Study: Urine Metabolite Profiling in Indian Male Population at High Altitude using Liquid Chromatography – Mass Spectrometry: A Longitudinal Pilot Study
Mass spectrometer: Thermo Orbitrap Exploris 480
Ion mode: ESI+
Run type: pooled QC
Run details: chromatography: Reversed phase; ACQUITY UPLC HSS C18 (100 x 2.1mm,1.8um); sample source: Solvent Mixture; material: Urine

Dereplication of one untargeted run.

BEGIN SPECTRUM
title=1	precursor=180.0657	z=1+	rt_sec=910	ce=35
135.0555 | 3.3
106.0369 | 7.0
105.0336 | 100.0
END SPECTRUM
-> The ion is C9H10NO3+. Class: Benzene and substituted derivatives.
Peak formulas, by exact mass: 105.0336 C7H5O+

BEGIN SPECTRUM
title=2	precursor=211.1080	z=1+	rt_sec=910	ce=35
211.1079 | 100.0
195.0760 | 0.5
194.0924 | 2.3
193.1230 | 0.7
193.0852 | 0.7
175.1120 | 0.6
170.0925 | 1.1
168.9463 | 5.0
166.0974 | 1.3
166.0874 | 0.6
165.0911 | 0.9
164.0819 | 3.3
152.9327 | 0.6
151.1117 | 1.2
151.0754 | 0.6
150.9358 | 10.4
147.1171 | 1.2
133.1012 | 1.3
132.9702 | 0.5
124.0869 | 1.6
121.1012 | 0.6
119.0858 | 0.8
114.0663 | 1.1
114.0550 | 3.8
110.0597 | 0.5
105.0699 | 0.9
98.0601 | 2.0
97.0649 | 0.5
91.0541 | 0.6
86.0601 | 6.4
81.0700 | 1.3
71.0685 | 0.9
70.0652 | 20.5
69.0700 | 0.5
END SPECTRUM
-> Likely formula C10H14N2O3 ([M+H]+, ion C10H15N2O3+). Class: Carboxylic acids and derivatives.
Peak formulas, by exact mass: 70.0652 C4H8N+; 81.0700 C6H9+; 86.0601 C4H8NO+; 98.0601 C5H8NO+; 105.0699 C8H9+; 114.0550 C5H8NO2+; 119.0858 C9H11+; 211.1079 C10H15N2O3+ (precursor)
Possible structures for C10H14N2O3 [M+H]+ (probability): Cyclic-Pro-hyp, O=C1C2CC(O)CN2C(=O)C2CCCN12 0.42; something else 0.58

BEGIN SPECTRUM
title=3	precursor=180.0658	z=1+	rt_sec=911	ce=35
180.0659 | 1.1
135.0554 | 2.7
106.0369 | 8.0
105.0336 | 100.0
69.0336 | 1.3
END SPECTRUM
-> The ion is C9H10NO3+. Class: Benzene and substituted derivatives.
Peak formulas, by exact mass: 105.0336 C7H5O+; 180.0659 C9H10NO3+ (precursor)

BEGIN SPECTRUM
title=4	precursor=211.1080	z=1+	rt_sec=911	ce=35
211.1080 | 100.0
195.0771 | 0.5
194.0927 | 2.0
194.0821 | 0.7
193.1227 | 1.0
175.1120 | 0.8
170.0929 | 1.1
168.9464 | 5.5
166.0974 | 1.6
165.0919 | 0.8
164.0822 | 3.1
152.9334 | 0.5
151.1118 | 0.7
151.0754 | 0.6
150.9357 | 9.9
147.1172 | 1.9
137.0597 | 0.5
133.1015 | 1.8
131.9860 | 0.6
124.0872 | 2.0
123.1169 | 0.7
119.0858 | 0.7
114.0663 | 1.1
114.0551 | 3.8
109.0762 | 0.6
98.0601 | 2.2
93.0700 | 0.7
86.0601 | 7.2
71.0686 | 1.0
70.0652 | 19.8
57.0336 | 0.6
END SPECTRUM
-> Likely formula C10H14N2O3 ([M+H]+, ion C10H15N2O3+). Class: Carboxylic acids and derivatives.
Peak formulas, by exact mass: 70.0652 C4H8N+; 86.0601 C4H8NO+; 98.0601 C5H8NO+; 114.0551 C5H8NO2+; 211.1080 C10H15N2O3+ (precursor)
Possible structures for C10H14N2O3 [M+H]+ (probability): Cyclic-Pro-hyp, O=C1C2CC(O)CN2C(=O)C2CCCN12 0.42; something else 0.58

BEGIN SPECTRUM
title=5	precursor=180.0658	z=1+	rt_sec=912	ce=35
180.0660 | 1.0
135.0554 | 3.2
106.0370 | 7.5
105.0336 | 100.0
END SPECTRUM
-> The ion is C9H10NO3+. Class: Benzene and substituted derivatives.
Peak formulas, by exact mass: 105.0336 C7H5O+; 180.0660 C9H10NO3+ (precursor)

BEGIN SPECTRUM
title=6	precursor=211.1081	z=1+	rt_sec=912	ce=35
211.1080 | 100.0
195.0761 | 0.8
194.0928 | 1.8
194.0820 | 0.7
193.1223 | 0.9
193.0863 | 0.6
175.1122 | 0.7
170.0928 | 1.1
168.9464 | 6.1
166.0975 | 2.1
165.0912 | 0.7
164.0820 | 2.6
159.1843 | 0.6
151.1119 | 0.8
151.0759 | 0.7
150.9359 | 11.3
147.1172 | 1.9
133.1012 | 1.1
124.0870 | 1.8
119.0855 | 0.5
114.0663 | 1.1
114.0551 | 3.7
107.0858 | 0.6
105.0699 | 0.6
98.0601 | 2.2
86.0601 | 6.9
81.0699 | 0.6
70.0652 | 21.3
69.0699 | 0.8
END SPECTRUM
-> Likely formula C10H14N2O3 ([M+H]+, ion C10H15N2O3+). Class: Carboxylic acids and derivatives.
Peak formulas, by exact mass: 70.0652 C4H8N+; 86.0601 C4H8NO+; 98.0601 C5H8NO+; 114.0551 C5H8NO2+; 211.1080 C10H15N2O3+ (precursor)
Possible structures for C10H14N2O3 [M+H]+ (probability): Cyclic-Pro-hyp, O=C1C2CC(O)CN2C(=O)C2CCCN12 0.42; something else 0.58

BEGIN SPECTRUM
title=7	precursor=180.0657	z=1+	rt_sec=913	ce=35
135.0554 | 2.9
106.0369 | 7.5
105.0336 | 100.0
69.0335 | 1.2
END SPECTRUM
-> The ion is C9H10NO3+. Class: Benzene and substituted derivatives.
Peak formulas, by exact mass: 105.0336 C7H5O+

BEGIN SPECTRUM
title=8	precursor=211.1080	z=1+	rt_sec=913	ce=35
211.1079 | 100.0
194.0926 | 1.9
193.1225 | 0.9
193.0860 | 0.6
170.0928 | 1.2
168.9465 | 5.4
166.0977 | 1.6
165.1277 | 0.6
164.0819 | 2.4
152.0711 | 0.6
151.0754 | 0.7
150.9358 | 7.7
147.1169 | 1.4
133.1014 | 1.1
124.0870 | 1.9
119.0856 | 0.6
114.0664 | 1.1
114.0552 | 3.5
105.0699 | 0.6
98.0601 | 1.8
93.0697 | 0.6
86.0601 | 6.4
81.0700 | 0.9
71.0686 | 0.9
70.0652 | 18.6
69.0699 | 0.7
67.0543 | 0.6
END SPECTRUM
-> Likely formula C10H14N2O3 ([M+H]+, ion C10H15N2O3+). Class: Carboxylic acids and derivatives.
Peak formulas, by exact mass: 70.0652 C4H8N+; 81.0700 C6H9+; 86.0601 C4H8NO+; 98.0601 C5H8NO+; 114.0552 C5H8NO2+; 211.1079 C10H15N2O3+ (precursor)
Possible structures for C10H14N2O3 [M+H]+ (probability): Cyclic-Pro-hyp, O=C1C2CC(O)CN2C(=O)C2CCCN12 0.42; something else 0.58

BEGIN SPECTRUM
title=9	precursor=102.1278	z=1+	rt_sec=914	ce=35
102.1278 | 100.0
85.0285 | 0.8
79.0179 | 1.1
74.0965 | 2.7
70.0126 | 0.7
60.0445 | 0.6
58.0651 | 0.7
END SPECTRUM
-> Likely formula C6H15N ([M+H]+, ion C6H16N+). Class: Organonitrogen compounds.
Peak formulas, by exact mass: 58.0651 C3H8N+; 74.0965 C4H12N+; 102.1278 C6H16N+ (precursor)
Possible structures for C6H15N [M+H]+ (probability): Triethylamine, CCN(CC)CC 0.49; hexylamine, CCCCCCN 0.18; 1,3-Dimethylbutylamine, CC(C)CC(C)N 0.03; something else 0.30

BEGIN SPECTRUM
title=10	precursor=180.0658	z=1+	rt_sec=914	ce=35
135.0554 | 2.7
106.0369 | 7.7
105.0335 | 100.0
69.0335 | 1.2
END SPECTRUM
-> The ion is C9H10NO3+. Class: Benzene and substituted derivatives.
Peak formulas, by exact mass: 105.0335 C7H5O+

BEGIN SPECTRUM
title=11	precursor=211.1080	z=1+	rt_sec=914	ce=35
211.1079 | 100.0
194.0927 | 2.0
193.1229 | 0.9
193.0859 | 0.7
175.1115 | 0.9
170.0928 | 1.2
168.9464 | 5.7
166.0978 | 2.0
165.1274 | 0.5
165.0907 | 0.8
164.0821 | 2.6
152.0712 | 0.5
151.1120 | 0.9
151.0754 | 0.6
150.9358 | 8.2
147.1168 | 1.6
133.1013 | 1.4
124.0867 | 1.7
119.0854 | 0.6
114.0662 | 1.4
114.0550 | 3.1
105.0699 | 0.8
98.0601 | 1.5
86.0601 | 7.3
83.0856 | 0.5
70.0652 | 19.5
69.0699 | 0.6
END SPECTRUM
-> Likely formula C10H14N2O3 ([M+H]+, ion C10H15N2O3+). Class: Carboxylic acids and derivatives.
Peak formulas, by exact mass: 70.0652 C4H8N+; 86.0601 C4H8NO+; 98.0601 C5H8NO+; 114.0550 C5H8NO2+; 211.1079 C10H15N2O3+ (precursor)
Possible structures for C10H14N2O3 [M+H]+ (probability): Cyclic-Pro-hyp, O=C1C2CC(O)CN2C(=O)C2CCCN12 0.42; something else 0.58

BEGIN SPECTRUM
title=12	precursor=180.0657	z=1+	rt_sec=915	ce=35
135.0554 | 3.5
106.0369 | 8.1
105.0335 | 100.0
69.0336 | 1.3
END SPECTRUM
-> The ion is C9H10NO3+. Class: Benzene and substituted derivatives.
Peak formulas, by exact mass: 105.0335 C7H5O+

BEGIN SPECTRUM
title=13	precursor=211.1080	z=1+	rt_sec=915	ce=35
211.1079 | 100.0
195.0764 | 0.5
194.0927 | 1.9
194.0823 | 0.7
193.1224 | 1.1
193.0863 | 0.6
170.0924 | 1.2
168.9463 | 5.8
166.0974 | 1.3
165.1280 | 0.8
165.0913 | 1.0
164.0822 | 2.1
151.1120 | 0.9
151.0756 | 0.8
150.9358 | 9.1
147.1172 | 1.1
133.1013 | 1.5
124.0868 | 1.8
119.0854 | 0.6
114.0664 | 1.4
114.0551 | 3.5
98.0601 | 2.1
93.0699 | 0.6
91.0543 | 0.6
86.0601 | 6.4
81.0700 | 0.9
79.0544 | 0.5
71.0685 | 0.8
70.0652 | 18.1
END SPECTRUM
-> Likely formula C10H14N2O3 ([M+H]+, ion C10H15N2O3+). Class: Carboxylic acids and derivatives.
Peak formulas, by exact mass: 70.0652 C4H8N+; 81.0700 C6H9+; 86.0601 C4H8NO+; 98.0601 C5H8NO+; 114.0551 C5H8NO2+; 151.0756 C9H11O2+; 211.1079 C10H15N2O3+ (precursor)
Possible structures for C10H14N2O3 [M+H]+ (probability): Cyclic-Pro-hyp, O=C1C2CC(O)CN2C(=O)C2CCCN12 0.42; something else 0.58

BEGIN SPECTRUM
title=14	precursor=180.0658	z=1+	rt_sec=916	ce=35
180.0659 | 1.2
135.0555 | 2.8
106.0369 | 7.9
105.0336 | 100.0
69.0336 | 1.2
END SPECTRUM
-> The ion is C9H10NO3+. Class: Benzene and substituted derivatives.
Peak formulas, by exact mass: 105.0336 C7H5O+; 180.0659 C9H10NO3+ (precursor)

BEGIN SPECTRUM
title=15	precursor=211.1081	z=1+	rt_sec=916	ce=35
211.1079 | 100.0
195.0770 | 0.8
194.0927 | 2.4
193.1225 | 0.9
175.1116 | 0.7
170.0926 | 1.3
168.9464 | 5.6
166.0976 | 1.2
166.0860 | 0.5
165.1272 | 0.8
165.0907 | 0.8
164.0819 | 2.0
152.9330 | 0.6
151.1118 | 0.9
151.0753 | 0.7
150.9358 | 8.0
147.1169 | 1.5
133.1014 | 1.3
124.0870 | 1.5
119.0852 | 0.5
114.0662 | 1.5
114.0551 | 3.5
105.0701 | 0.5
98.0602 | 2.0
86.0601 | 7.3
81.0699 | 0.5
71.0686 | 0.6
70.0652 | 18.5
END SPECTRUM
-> Likely formula C10H14N2O3 ([M+H]+, ion C10H15N2O3+). Class: Carboxylic acids and derivatives.
Peak formulas, by exact mass: 70.0652 C4H8N+; 86.0601 C4H8NO+; 98.0602 C5H8NO+; 114.0551 C5H8NO2+; 195.0770 C9H11N2O3+; 211.1079 C10H15N2O3+ (precursor)
Possible structures for C10H14N2O3 [M+H]+ (probability): Cyclic-Pro-hyp, O=C1C2CC(O)CN2C(=O)C2CCCN12 0.42; something else 0.58

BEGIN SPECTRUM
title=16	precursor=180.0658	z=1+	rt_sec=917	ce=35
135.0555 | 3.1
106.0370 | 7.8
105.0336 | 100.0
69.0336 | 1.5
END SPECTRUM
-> The ion is C9H10NO3+. Class: Benzene and substituted derivatives.
Peak formulas, by exact mass: 105.0336 C7H5O+

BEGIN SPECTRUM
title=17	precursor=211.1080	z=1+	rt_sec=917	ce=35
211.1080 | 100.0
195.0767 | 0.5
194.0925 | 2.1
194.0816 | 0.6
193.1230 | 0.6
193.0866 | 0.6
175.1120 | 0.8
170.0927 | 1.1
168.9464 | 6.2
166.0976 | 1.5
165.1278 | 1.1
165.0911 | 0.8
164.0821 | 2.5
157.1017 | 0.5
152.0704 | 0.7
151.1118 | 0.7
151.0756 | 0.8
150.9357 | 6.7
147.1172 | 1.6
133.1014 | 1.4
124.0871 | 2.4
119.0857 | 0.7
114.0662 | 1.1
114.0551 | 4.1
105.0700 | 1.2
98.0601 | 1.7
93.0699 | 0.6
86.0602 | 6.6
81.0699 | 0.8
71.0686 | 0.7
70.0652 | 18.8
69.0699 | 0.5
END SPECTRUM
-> Likely formula C10H14N2O3 ([M+H]+, ion C10H15N2O3+). Class: Carboxylic acids and derivatives.
Peak formulas, by exact mass: 70.0652 C4H8N+; 81.0699 C6H9+; 86.0602 C4H8NO+; 98.0601 C5H8NO+; 105.0700 C8H9+; 114.0551 C5H8NO2+; 151.0756 C9H11O2+; 211.1080 C10H15N2O3+ (precursor)
Possible structures for C10H14N2O3 [M+H]+ (probability): Cyclic-Pro-hyp, O=C1C2CC(O)CN2C(=O)C2CCCN12 0.42; something else 0.58

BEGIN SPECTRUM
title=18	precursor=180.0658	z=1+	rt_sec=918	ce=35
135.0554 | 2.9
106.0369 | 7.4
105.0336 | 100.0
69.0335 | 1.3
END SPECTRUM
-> The ion is C9H10NO3+. Class: Benzene and substituted derivatives.
Peak formulas, by exact mass: 105.0336 C7H5O+
